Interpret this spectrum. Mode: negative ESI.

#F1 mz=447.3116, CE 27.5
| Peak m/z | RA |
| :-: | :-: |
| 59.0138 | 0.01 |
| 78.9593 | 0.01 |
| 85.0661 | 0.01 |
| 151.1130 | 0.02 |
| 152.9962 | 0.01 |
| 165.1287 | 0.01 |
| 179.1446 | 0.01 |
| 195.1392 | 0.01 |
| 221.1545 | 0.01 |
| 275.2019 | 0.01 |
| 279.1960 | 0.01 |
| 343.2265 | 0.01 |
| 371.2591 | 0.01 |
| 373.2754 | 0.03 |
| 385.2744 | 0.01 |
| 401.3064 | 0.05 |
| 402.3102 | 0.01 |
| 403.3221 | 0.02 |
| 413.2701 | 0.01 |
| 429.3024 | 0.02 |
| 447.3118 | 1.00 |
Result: Ion formula C27H43O5-; adduct and structure open. Estimated probability 0.99.
Peak assignments: 59.0138 = C2H3O2- | 85.0661 = C5H9O- | 151.1130 = C10H15O- | 165.1287 = C11H17O- | 179.1446 = C12H19O- | 195.1392 = C12H19O2- | 221.1545 = C14H21O2- | 275.2019 = C18H27O2- (loss of C9H16O3) | 279.1960 = C17H27O3- (loss of C10H16O2) | 371.2591 = C24H35O3- (loss of C3H8O2) | 373.2754 = C24H37O3- (loss of C3H6O2) | 385.2744 = C25H37O3- (loss of C2H6O2) | 401.3064 = C26H41O3- (loss of CH2O2) | 403.3221 = C26H43O3- (loss of CO2) | 413.2701 = C26H37O4- (loss of CH6O) | 429.3024 = C27H41O4- (loss of H2O) | 447.3118 = C27H43O5- precursor

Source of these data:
Species named by the depositors: Quercus aliena var. acutiserrata
MS platform: Q Exactive
Study: Reference metabolome of Quercus aliena var. acutiserrata, several tissues, redundant spectra removed
